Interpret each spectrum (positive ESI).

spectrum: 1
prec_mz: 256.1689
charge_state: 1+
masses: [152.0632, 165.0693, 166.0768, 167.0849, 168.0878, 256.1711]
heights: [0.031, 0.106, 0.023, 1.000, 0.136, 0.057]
ion: [null, null, null, "C13H11+", null, "C17H22NO+ (precursor)"]
Result: The ion is C17H22NO+. Likely class: Benzene and substituted derivatives. tR 3.7 min.

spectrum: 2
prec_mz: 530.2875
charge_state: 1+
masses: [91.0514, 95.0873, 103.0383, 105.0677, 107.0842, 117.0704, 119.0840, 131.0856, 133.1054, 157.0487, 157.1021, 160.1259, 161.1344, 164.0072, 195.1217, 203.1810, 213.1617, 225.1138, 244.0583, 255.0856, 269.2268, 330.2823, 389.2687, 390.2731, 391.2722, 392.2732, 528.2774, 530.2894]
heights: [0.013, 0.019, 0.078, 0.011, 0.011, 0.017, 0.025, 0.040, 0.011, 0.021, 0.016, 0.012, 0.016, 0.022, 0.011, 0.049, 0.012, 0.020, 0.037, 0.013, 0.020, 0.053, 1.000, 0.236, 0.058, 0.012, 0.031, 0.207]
ion: [null, null, "C4H7O3+", null, null, null, null, null, null, null, null, null, null, null, null, null, null, null, null, null, null, null, "C24H37O4+", null, null, null, null, "C26H45NO8P+ (precursor)"]
Result: The ion is C26H45NO8P+. Likely class: Glycerophospholipids. tR 5.9 min.

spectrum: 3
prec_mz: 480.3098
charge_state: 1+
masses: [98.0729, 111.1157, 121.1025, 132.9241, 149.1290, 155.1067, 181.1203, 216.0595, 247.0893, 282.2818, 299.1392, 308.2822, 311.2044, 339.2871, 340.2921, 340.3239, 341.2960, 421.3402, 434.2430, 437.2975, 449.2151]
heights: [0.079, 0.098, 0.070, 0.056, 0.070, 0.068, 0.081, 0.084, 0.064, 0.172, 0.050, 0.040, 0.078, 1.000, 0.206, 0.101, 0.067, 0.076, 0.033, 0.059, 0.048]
ion: [null, "C8H15+", null, null, null, "C9H15O2+", null, null, null, null, null, null, null, "C21H39O3+", null, null, null, null, null, null, null]
Result: Level 3: LPE 18:1 | C23H46NO7P | [M+H]+. tR 5.9 min.

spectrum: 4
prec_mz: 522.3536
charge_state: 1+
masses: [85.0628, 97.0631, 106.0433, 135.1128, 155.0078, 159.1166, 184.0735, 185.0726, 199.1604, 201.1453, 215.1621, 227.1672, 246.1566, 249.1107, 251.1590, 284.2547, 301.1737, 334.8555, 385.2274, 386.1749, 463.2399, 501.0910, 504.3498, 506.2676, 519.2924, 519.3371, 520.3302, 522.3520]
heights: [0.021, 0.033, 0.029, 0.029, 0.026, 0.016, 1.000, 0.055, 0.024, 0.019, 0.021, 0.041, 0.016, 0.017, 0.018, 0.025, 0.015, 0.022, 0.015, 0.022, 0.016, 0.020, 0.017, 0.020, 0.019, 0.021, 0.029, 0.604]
ion: [null, null, null, null, null, null, "C5H15NO4P+", null, null, null, null, null, null, null, null, null, null, null, null, null, null, null, null, null, null, null, null, "C26H53NO7P+ (precursor)"]
Result: The ion is C26H53NO7P+. Likely class: Glycerophospholipids. tR 6.0 min.

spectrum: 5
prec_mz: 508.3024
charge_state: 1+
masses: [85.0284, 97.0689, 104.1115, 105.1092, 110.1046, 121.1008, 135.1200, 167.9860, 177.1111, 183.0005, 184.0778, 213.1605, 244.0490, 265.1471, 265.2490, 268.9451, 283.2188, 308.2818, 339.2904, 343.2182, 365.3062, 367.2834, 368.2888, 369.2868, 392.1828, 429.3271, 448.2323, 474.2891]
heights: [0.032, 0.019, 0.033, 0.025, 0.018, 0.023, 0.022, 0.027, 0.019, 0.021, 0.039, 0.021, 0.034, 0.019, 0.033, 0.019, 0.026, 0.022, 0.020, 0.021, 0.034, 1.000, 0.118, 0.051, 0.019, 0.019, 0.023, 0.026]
ion: [null, null, null, null, null, null, null, null, null, null, null, null, null, null, null, null, null, null, null, null, null, "C22H39O4+", null, null, null, null, null, null]
Result: The ion is C24H47NO8P+. Likely class: Glycerophospholipids. tR 6.2 min.

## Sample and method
Sample origin: Homo sapiens
Instrument: maXis
Study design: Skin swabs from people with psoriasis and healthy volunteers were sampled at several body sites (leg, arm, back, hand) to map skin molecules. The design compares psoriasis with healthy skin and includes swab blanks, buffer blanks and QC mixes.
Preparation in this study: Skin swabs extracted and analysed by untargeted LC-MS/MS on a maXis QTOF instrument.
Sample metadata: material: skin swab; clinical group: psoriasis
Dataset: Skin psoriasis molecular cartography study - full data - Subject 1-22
Keywords: Skin, Psoriasis
Accession: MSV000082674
